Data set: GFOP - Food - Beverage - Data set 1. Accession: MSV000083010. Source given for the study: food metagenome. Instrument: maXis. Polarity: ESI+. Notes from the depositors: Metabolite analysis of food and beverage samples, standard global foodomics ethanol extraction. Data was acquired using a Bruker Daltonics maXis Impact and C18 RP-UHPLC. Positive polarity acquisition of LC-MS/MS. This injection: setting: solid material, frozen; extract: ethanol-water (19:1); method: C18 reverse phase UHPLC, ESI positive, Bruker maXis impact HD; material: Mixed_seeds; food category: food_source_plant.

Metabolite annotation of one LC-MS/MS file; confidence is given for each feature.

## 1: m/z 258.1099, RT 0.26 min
258.1095:6[C8H21NO6P+ (precursor)] 185.0766:3 184.0731:70 166.0633:6[C5H13NO3P+ (loss of C3H8O3)] 143.0100:4 124.9994:100[C2H6O4P+] 104.1069:54[C5H14NO+ choline] 98.9842:15[H4O4P+] 86.0967:18[C5H12N+]
Call: Level 2: Glycero-3-phosphocholine | C8H20NO6P | [M+H]+ | C[N+](C)(C)CCOP(=O)([O-])OCC(O)CO

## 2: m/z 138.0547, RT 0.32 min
138.0544:100[C7H8NO2+ (precursor)] 136.0579:12 136.0419:7 120.0388:5 119.0356:25[C7H5NO+•] 110.0600:20[C6H8NO+ (loss of CO)] 95.0462:5 94.0653:35[C6H8N+ (loss of CO2)] 94.0360:7 93.0576:16[C6H7N+•] 92.0505:25 79.0424:7[C5H5N+•] 78.0343:7[C5H4N+ (loss of C2H4O2)]
Call: Composition C7H8NO2+; not identified further. (p = 1.00)

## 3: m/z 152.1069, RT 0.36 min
122.0683:6 121.0649:100[C8H9O+ (loss of CH5N)] 106.0486:5 105.0449:58 104.0575:8 103.0542:87[C8H7+ (loss of CH7NO)] 102.0460:3 95.0495:27[C6H7O+ (loss of C3H7N)] 93.0700:22[C7H9+ (loss of C2H5NO)] 91.0545:41[C7H7+ benzyl/tropylium] 77.0393:17[C6H5+ phenyl]
Call: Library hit: N-Methyltyramine; C9H13NO; [M+H]+; c1cc(O)ccc1CCNC.

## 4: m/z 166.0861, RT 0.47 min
121.0835:10 121.0656:4 120.0804:100[C8H10N+ phenylalanine immonium] 107.0510:3 105.0437:9 104.0587:5 103.0538:63[C8H7+ (loss of CH5NO2)] 95.0483:5[C6H7O+ (loss of C3H5NO)] 93.0705:6[C7H9+ (loss of C2H3NO2)] 91.0545:6[C7H7+ benzyl/tropylium]
Call: Neutral formula C9H11NO2 ([M+H]+); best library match Phenylalanine, SMILES NC(Cc1ccccc1)C(=O)O. A positional isomer or stereoisomer could give the same spectrum.

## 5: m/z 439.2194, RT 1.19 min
439.2186:39[C20H31N4O7+ (precursor)] 277.1668:12[C14H21N4O2+] 260.1398:6[C14H18N3O2+] 218.1171:7[C13H16NO2+] 148.0466:9 147.0438:100[C9H7O2+] 114.1022:6[C5H12N3+]
Call: C20H31N4O7+; most likely C20H30N4O7 as [M+H]+. No structure assigned. Class: Organooxygen compounds. (p = 0.98).
Possible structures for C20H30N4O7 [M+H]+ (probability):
  N=C(N)NCCCCNC(=O)C=Cc1ccc(OC2OC(CO)C(O)C(O)C2O)cc1 (in silico) (0.21)
  other (0.79)

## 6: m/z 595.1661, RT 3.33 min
559.1441:18[C27H27O13+ (loss of 2 H2O)] 541.1355:21[C27H25O12+ (loss of 3 H2O)] 524.1282:15 523.1236:30[C27H23O11+ (loss of H8O4)] 499.1265:21 481.1145:26[C25H21O10+] 475.1228:22[C23H23O11+] 458.1180:20 457.1136:74[C23H21O10+] 445.0949:17 440.1064:20 439.1022:66 427.1004:35[C22H19O9+] 421.0920:60 409.0925:52 403.0825:34 391.0841:40 380.0851:20 379.0815:100 375.0823:12 365.1023:14[C21H17O6+] 355.0809:55[C19H15O7+] 349.0697:30 337.0691:47[C19H13O6+] 326.0737:21 325.0705:95[C18H13O6+] 307.0622:17 295.0603:31[C17H11O5+]
Call: Neutral formula C27H30O15 ([M+H]+); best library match Vicenin 2, SMILES O=c1cc(-c2ccc(O)cc2)oc2c(C3OC(CO)C(O)C(O)C3O)c(O)c(C3OC(CO)C(O)C(O)C3O)c(O)c12. Alternative with the same formula: 5,7-dihydroxy-3-(4-hydroxyphenyl)-6,8-bis[3,4,5-trihydroxy-6-(hydroxymethyl)oxan-2-yl]chromen-4-one (O=c1c(-c2ccc(O)cc2)coc2c(C3OC(CO)C(O)C(O)C3O)c(O)c(C3OC(CO)C(O)C(O)C3O)c(O)c12).

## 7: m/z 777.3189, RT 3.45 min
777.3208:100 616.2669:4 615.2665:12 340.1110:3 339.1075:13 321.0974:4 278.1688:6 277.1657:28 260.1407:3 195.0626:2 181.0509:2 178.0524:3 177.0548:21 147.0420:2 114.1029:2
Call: Unassigned.

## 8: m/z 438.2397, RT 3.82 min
438.2393:28[C25H32N3O4+ (precursor)] 293.2050:6 292.2023:33[C16H26N3O2+] 275.1763:9[C16H23N2O2+] 218.1192:10 205.1057:10 204.1021:81[C12H14NO2+] 148.0477:11 147.0438:100[C9H7O2+ coumaroyl acylium] 119.0497:6[C8H7O+]
Call: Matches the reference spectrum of Dicoumaroyl Spermidine. Formula C25H31N3O4, ion [M+H]+, structure C(CCCNCCCNC(=O)C=Cc1ccc(O)cc1)NC(=O)C=Cc1ccc(O)cc1. A positional isomer or stereoisomer could give the same spectrum.

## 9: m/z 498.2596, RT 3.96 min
498.2582:30[C27H36N3O6+ (precursor)] 323.2195:7 322.2124:26[C17H28N3O3+] 305.1853:7[C17H25N2O3+] 248.1287:5 235.1177:10 234.1127:57[C13H16NO3+] 178.0580:15 177.0543:100[C10H9O3+ feruloyl acylium] 146.0322:5 145.0282:19[C9H5O2+]
Call: Level 2: Di-feruloyl-spermidine | C27H35N3O6 | [M+H]+ | COc1cc(C=CC(=O)NCCCCNCCCNC(=O)C=Cc2ccc(O)c(OC)c2)ccc1O

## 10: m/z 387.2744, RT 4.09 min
206.1351:14 205.1309:100[C10H18N2NaO+] 196.1301:4 178.1199:20[C9H17NNaO+]
Call: Composition C20H36N4NaO2+; not identified further. (p = 0.98)

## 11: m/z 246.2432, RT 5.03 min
246.2428:100[C14H32NO2+ (precursor)] 244.2110:2 229.2317:3 228.2314:20[C14H30NO+ (loss of H2O)] 202.2187:2 106.0862:9 102.0912:3 88.0761:4
Call: Composition C14H32NO2+; not identified further. (p = 1.00)

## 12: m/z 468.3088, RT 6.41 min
468.3100:25[C22H47NO7P+ (precursor)] 285.2450:6 185.0722:7 184.0738:100 124.9991:11[C2H6O4P+] 104.1074:11[C5H14NO+]
Call: Fragments are those of a lysophosphatidylcholine. Mass fits LPC 14:0, C22H46NO7P, as [M+H]+.

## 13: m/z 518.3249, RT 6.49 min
518.3246:22[C26H49NO7P+ (precursor)] 500.3157:4[C26H47NO6P+ (loss of H2O)] 335.2575:3 185.0760:6 184.0734:100 124.9993:6[C2H6O4P+] 104.1069:20[C5H14NO+] 86.0969:3
Call: Fragments are those of a lysophosphatidylcholine. Mass fits LPC 18:3, C26H48NO7P, as [M+H]+.

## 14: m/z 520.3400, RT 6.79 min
520.3401:25[C26H51NO7P+ (precursor)] 502.3297:5[C26H49NO6P+ (loss of H2O)] 337.2747:4 258.1102:3 185.0766:6 184.0733:100 124.9996:5[C2H6O4P+] 104.1071:20[C5H14NO+] 86.0967:3
Call: [M+H]+ of LPC 18:2, C26H50NO7P (rule-based lipid annotation).

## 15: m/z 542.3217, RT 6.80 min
542.3206:17[C26H50NNaO7P+ (precursor)] 485.2539:3 484.2521:28 483.2486:100[C23H41NaO7P+ (loss of C3H9N)] 337.2732:12 146.9815:17[C2H5NaO4P+] 104.1074:25[C5H14NO+]
Call: C26H50NNaO7P+; most likely C26H50NO7P as [M+Na]+. No structure assigned. (p = 0.99)

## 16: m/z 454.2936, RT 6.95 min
314.2767:23 313.2735:100[C19H37O3+] 282.2788:20[C18H36NO+] 155.0107:4
Call: Level 3: LPE 16:0 | C21H44NO7P | [M+H]+.

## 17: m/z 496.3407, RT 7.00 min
496.3407:20[C24H51NO7P+ (precursor)] 478.3307:4[C24H49NO6P+ (loss of H2O)] 313.2740:6[C19H37O3+] 185.0767:6 184.0734:100 124.9997:6[C2H6O4P+] 104.1071:22[C5H14NO+] 86.0970:4
Call: Fragments are those of a lysophosphatidylcholine. Mass fits LPC 16:0, C24H50NO7P, as [M+H]+. The spectrum gives chain length, not branching or attachment site.

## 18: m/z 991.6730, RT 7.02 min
991.6749:15[C48H101N2O14P2+ (precursor)] 518.3210:4 498.3466:5 497.3430:25 496.3403:100 184.0733:13 104.1075:8[C5H14NO+]
Call: Composition C48H101N2O14P2+; not identified further. (p = 0.98)

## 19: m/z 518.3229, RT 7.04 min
518.3223:13[C24H50NNaO7P+ (precursor)] 461.2595:6 460.2520:34 459.2485:100[C21H41NaO7P+ (loss of C3H9N)] 415.2225:4 353.2026:5 339.2888:3 335.1873:4 314.2783:6 313.2755:21 185.0813:4 184.0728:82 146.9825:23[C2H5NaO4P+] 124.9971:3 104.1075:30[C5H14NO+] 86.0972:5[C5H12N+]
Call: Lipid LPC 16:0 (C24H50NO7P, [M+Na]+); chains and positions are not fixed. (p = 0.94)

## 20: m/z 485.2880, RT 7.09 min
314.2781:26 313.2740:100[C19H37O3+] 173.0216:7[C3H10O6P+] 155.0101:11[C3H8O5P+] 98.9843:6
Call: C22H45O9P, seen as [M+H]+: LPG 16:0.

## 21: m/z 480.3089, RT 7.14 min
461.2060:8 341.3025:5 340.2916:29 339.2895:100[C21H39O3+] 339.2486:6 313.2738:37[C19H37O3+] 309.2932:6 308.2948:27[C20H38NO+] 306.2738:4 184.0715:5 155.0103:12[C3H8O5P+] 121.1024:4 97.1008:8[C7H13+]
Call: Composition C23H47NO7P+; not identified further. (p = 1.00)

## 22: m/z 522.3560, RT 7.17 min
522.3561:25[C26H53NO7P+ (precursor)] 504.3457:4[C26H51NO6P+ (loss of H2O)] 339.2892:4[C21H39O3+] 258.1097:3 185.0762:6 184.0733:100 124.9997:5[C2H6O4P+] 104.1072:22[C5H14NO+] 86.0969:3
Call: Lipid: LPC 18:1 (C26H52NO7P, [M+H]+). Double-bond position and branching are not determined.
